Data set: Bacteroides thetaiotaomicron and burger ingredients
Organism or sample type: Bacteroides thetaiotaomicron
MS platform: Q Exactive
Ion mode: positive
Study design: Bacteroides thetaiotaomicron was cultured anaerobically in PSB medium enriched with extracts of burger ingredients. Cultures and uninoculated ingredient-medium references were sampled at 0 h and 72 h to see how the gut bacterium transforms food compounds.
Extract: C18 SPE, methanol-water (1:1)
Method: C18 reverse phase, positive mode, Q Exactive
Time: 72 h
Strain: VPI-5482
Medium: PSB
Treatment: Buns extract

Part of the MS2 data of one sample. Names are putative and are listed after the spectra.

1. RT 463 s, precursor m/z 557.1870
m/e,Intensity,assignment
81.0338,47,C5H5O+
135.0442,999,C8H7O2+
157.0650,68,C11H9O+
173.0600,681,C11H9O2+
185.0599,203,C12H9O2+
187.0755,132,C12H11O2+
203.0704,246,C12H11O3+
215.0706,295,C13H11O3+
233.0813,267,C13H13O4+
2. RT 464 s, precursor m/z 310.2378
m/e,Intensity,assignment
67.0547,374,C5H7+
81.0701,719,C6H9+
83.0858,746,C6H11+
93.0700,447,C7H9+
95.0857,416,C7H11+
105.0700,375,C8H9+
107.0857,451,C8H11+
119.0857,517,C9H11+
121.1013,429,C9H13+
131.0857,333,C10H11+
133.1013,619,C10H13+
145.1014,431,C11H13+
147.1170,466,C11H15+
149.0963,310,C10H13O+
149.1327,325,C11H17+
159.1171,502,C12H15+
257.1903,371,C18H25O+ loss of 2 H2O + NH3
275.2009,999,C18H27O2+ loss of H2O + NH3
3. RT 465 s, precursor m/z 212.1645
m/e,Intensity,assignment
67.0547,681,C5H7+
69.0703,183,C5H9+
79.0545,255,C6H7+
81.0701,999,C6H9+
83.0857,252,C6H11+
91.0543,167,C7H7+
93.0700,769,C7H9+
95.0856,283,C7H11+
97.0649,188,C6H9O+
107.0856,368,C8H11+
117.0699,165,C9H9+ loss of C3H13NO2
121.1013,255,C9H13+ loss of C3H9NO2
133.1013,314,C10H13+ loss of C2H9NO2
135.1169,403,C10H15+ loss of C2H7NO2
149.1327,963,C11H17+ loss of CH5NO2
159.1170,493,C12H15+ loss of 2 H2O + NH3
177.1275,273,C12H17O+ loss of H2O + NH3
195.1381,386,C12H19O2+ loss of NH3
4. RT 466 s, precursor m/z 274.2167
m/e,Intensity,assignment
81.0701,159,C6H9+
91.0543,186,C7H7+
95.0857,213,C7H11+
105.0700,314,C8H9+
117.0699,160,C9H9+
119.0857,316,C9H11+
131.0857,286,C10H11+
133.1013,358,C10H13+
145.1013,474,C11H13+
147.1170,220,C11H15+
159.1170,546,C12H15+
171.1171,198,C13H15+
173.1328,586,C13H17+
197.1326,162,C15H17+ loss of C3H11NO
215.1798,212,C16H23+ loss of C2H5NO
239.1797,374,C18H23+ loss of H2O + NH3
257.1902,722,C18H25O+ loss of NH3
274.2169,999,C18H28NO+ precursor
5. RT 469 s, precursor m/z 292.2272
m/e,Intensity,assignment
69.0703,238,C5H9+
81.0701,374,C6H9+
83.0858,410,C6H11+
93.0700,229,C7H9+
95.0857,224,C7H11+
97.0649,445,C6H9O+
105.0700,261,C8H9+
107.0856,434,C8H11+
119.0856,328,C9H11+
133.1013,260,C10H13+
145.1013,302,C11H13+
147.1170,305,C11H15+
149.0963,278,C10H13O+
163.1119,239,C11H15O+
170.1178,243,C9H16NO2+
257.1903,295,C18H25O+ loss of H2O + NH3
275.2009,999,C18H27O2+ loss of NH3
292.2274,312,C18H30NO2+ precursor
6. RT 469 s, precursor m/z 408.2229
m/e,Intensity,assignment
69.0339,999,C4H5O+
70.0658,68,
86.0969,57,
87.0442,317,C4H7O2+
105.0551,150,C4H9O3+
120.0815,52,
155.0705,409,C8H11O3+
173.0810,214,C8H13O4+
191.0917,238,C8H15O5+
233.1330,70,
259.1189,251,C12H19O6+
277.1294,151,C12H21O7+
317.8918,42,
408.2251,93,C18H34NO9+ precursor
7. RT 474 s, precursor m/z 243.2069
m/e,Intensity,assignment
81.0701,46,C6H9+
163.1484,85,C12H19+ loss of CH8N2O2
180.1749,204,C12H22N+ loss of CH5NO2
208.1699,114,C13H22NO+ loss of H2O + NH3
226.1805,999,C13H24NO2+ loss of NH3
243.2071,88,C13H27N2O2+ precursor
8. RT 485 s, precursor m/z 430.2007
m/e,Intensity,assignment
70.0656,208,C4H8N+
86.0967,94,C5H12N+
116.0707,266,C5H10NO2+
128.0530,42,C6H10NS+
174.0585,999,C7H12NO2S+
287.1435,214,C13H23N2O3S+
315.1379,76,C14H23N2O4S+
9. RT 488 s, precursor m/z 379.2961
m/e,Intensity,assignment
67.0547,113,C5H7+
70.0656,56,C4H8N+
72.0811,513,C4H10N+
81.0701,99,C6H9+
109.1013,62,C8H13+
123.1170,52,C9H15+
147.0807,97,C10H11O+
151.0754,72,C9H11O2+
163.0757,87,C10H11O2+
175.0751,99,C11H11O2+
227.1790,66,
245.1901,120,C17H25O+
255.1742,59,
273.1850,109,
290.2116,115,C18H28NO2+ loss of C4H11NO
344.2587,400,C22H34NO2+ loss of H2O + NH3
361.2853,999,C22H37N2O2+ loss of H2O
379.2961,343,C22H39N2O3+ precursor
10. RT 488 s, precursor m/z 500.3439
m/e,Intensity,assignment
57.0340,999,C3H5O+
59.0497,223,C3H7O+
70.0655,45,
87.0442,113,C4H7O2+
89.0599,735,C4H9O2+
99.0806,106,C6H11O+
115.0749,44,C6H11O2+
133.0860,557,C6H13O3+
157.1226,93,C9H17O2+
177.1123,103,C8H17O4+
327.2016,95,C14H31O8+
11. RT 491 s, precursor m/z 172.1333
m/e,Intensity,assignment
67.0547,509,C5H7+
81.0701,43,C6H9+ loss of C3H9NO2
83.0857,47,C6H11+ loss of C3H7NO2
95.0856,63,C7H11+ loss of C2H7NO2
109.1013,999,C8H13+ loss of CH5NO2
119.0856,83,C9H11+ loss of 2 H2O + NH3
137.0962,68,C9H13O+ loss of H2O + NH3
155.1068,216,C9H15O2+ loss of NH3
12. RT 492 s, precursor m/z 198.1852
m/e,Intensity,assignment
55.0548,376,C4H7+
57.0704,275,C4H9+
69.0702,359,C5H9+
81.0701,405,C6H9+
83.0857,898,C6H11+
86.0602,151,C4H8NO+
93.0700,177,C7H9+
95.0856,274,C7H11+
97.0649,239,C6H9O+
97.1012,639,C7H13+
100.0757,275,C5H10NO+ loss of C7H14
107.0856,361,C8H11+ loss of C4H13NO
111.0805,247,C7H11O+ loss of C5H13N
114.0914,261,C6H12NO+ loss of C6H12
121.1012,270,C9H13+ loss of C3H11NO
163.1482,999,C12H19+ loss of H2O + NH3
181.1588,519,C12H21O+ loss of NH3
198.1853,820,C12H24NO+ precursor
13. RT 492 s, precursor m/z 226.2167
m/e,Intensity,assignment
55.0548,174,C4H7+
57.0704,224,C4H9+
69.0703,733,C5H9+
81.0701,249,C6H9+
83.0857,406,C6H11+
95.0856,306,C7H11+
97.0649,198,C6H9O+
97.1013,385,C7H13+
100.0758,238,C5H10NO+
109.1013,251,C8H13+
111.0805,210,C7H11O+
111.1170,256,C8H15+
114.0915,232,C6H12NO+
121.1013,272,C9H13+
135.1169,391,
191.1795,675,C14H23+ loss of H2O + NH3
209.1902,404,C14H25O+ loss of NH3
226.2168,999,C14H28NO+ precursor
14. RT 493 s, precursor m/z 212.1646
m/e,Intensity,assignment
67.0546,685,C5H7+
69.0703,176,C5H9+
79.0545,248,C6H7+
81.0701,999,C6H9+
83.0857,230,C6H11+
91.0543,160,C7H7+
93.0700,746,C7H9+
95.0856,273,C7H11+
97.0649,185,C6H9O+
107.0856,381,C8H11+
121.1012,254,C9H13+ loss of C3H9NO2
131.0856,161,C10H11+ loss of C2H11NO2
133.1012,303,C10H13+ loss of C2H9NO2
135.1168,401,C10H15+ loss of C2H7NO2
149.1326,978,C11H17+ loss of CH5NO2
159.1170,512,C12H15+ loss of 2 H2O + NH3
177.1275,274,C12H17O+ loss of H2O + NH3
195.1380,402,C12H19O2+ loss of NH3
15. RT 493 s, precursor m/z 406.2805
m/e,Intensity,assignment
69.0703,82,C5H9+
83.0857,48,C6H11+
95.0856,52,C7H11+
97.1013,46,C7H13+
109.1012,49,C8H13+
121.1012,47,C9H13+
135.1168,67,C10H15+
191.1795,179,C14H23+
209.1901,152,C14H25O+
226.2167,999,C14H28NO+
16. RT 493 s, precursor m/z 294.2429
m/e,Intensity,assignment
67.0547,387,C5H7+
71.0859,522,C5H11+
81.0701,427,C6H9+
85.1013,421,C6H13+
93.0700,359,C7H9+
95.0856,385,C7H11+
99.0805,388,C6H11O+
107.0856,408,C8H11+
113.0961,388,C7H13O+
121.1012,275,C9H13+
147.1170,321,C11H15+
151.1119,266,C10H15O+
161.1327,359,C12H17+
165.1275,391,C11H17O+
170.1177,484,C9H16NO2+
259.2058,347,C18H27O+ loss of H2O + NH3
277.2165,999,C18H29O2+ loss of NH3
294.2431,292,C18H32NO2+ precursor
17. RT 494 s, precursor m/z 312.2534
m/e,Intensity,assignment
67.0547,495,C5H7+
81.0701,683,C6H9+
85.1013,750,C6H13+
93.0700,500,C7H9+
95.0856,438,C7H11+
107.0856,361,C8H11+
109.1012,376,C8H13+
113.0961,709,C7H13O+
121.1012,353,C9H13+
147.1169,564,C11H15+
149.1326,607,C11H17+
165.1276,750,C11H17O+
172.1333,332,C9H18NO2+
182.1541,578,C11H20NO+
195.1381,412,C12H19O2+
212.1646,523,C12H22NO2+
277.2165,999,C18H29O2+ loss of H2O + NH3
294.2430,379,C18H32NO2+ loss of H2O
18. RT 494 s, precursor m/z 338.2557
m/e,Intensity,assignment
57.0340,999,C3H5O+
59.0496,189,C3H7O+
70.0655,57,
81.0702,45,C6H9+
89.0598,115,C4H9O2+
99.0805,166,C6H11O+
101.0964,64,C6H13O+
115.0754,120,C6H11O2+
119.0860,95,C9H11+
147.1019,41,C7H15O3+
157.1226,363,C9H17O2+
321.2281,107,C16H33O6+ loss of NH3
19. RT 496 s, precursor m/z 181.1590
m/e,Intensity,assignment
55.0548,316,C4H7+
69.0702,187,C5H9+
81.0701,331,C6H9+
83.0857,569,C6H11+ loss of C6H10O
93.0700,169,C7H9+ loss of C5H12O
95.0856,253,C7H11+ loss of C5H10O
97.0650,192,C6H9O+ loss of C6H12
97.1013,286,C7H13+ loss of C5H8O
98.9754,500,
107.0856,260,C8H11+ loss of C4H10O
111.0805,223,C7H11O+ loss of C5H10
116.9727,143,
116.9860,518,
121.1013,317,C9H13+ loss of C3H8O
123.0805,676,C8H11O+ loss of C4H10
134.9966,332,
163.1483,832,C12H19+ loss of H2O
181.1588,999,C12H21O+ precursor
20. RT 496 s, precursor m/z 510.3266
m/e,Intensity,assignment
67.0547,159,C5H7+
81.0701,185,C6H9+
93.0702,164,C7H9+
95.0856,110,C7H11+
107.0857,111,C8H11+
133.1012,137,C10H13+
135.1167,140,C10H15+
149.1327,372,C11H17+
151.1115,117,C10H15O+
155.1072,123,C9H15O2+
159.1172,131,C12H15+
173.1172,104,C9H17O3+
177.1277,126,C12H17O+
189.1122,124,C9H17O4+
195.1380,999,C12H19O2+
213.1488,476,C12H21O3+
277.2159,274,C18H29O2+
295.2267,141,

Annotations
1 (557.1870): Best ion formula, uncertain: C25H33O14+. Confidence 0.84.
2 (310.2378): Ion formula C18H32NO3+; adduct and structure open. Confidence 0.99.
3 (212.1645): Ion formula C12H22NO2+; adduct and structure open.
4 (274.2167): Ion formula C18H28NO+; adduct and structure open. Confidence 0.99.
5 (292.2272): Ion formula C18H30NO2+; adduct and structure open.
6 (408.2229): C18H34NO9+; most likely C18H30O9 as [M+NH4]+. No structure assigned.
Candidates for C18H30O9 [M+NH4]+, with the chance of each: CCOC(=O)CC(C)OC(=O)CC(C)OC(=O)CC(C)OC(=O)CC(C)O (in silico), p=21% | something else, p=79%
7 (243.2069): C13H27N2O2+; most likely C13H26N2O2 as [M+H]+. No structure assigned. Confidence 0.90.
Candidates for C13H26N2O2 [M+H]+, with the chance of each: tridecanediamide, NC(=O)CCCCCCCCCCCC(N)=O, p=39% | something else, p=61%
8 (430.2007): C19H32N3O6S+; most likely C19H31N3O6S as [M+H]+. No structure assigned. Confidence 0.98.
9 (379.2961): C22H39N2O3+; most likely C22H38N2O3 as [M+H]+. No structure assigned. Confidence 0.88.
10 (500.3439): C23H50NO10+; most likely C23H46O10 as [M+NH4]+. No structure assigned. Confidence 0.98.
11 (172.1333): Ion formula C9H18NO2+; adduct and structure open. Confidence 1.00.
12 (198.1852): Ion formula C12H24NO+; adduct and structure open. Confidence 1.00.
13 (226.2167): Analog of FA 18:1 amide; mass difference -56.0626, -C4H8. Formula C14H27NO, [M+H]+. Suggests C4H8 fewer (shorter chain). Possibly an in-source product of 15.
14 (212.1646): Ion formula C12H22NO2+; adduct and structure open.
15 (406.2805): C20H40NO7+; most likely C20H39NO7 as [M+H]+. No structure assigned. Confidence 0.96.
16 (294.2429): Best ion formula, uncertain: C18H32NO2+. Confidence 0.80.
17 (312.2534): Ion formula C18H34NO3+; adduct and structure open.
18 (338.2557): C16H36NO6+; most likely C16H32O6 as [M+NH4]+. No structure assigned.
Candidates for C16H32O6 [M+NH4]+, with the chance of each: C=CCOCC(C)OCC(C)OCC(C)OCCOCCO (in silico), p=15% | C=CCOCC(C)OCC(C)OCC(C)OCC(O)COC (in silico), p=3% | something else, p=82%
19 (181.1590): Ion formula C12H21O+; adduct and structure open. Confidence 1.00.
20 (510.3266): C24H48NO10+; most likely C24H44O10 as [M+NH4]+. No structure assigned. Likely class: Fatty Acyls. Confidence 0.98.
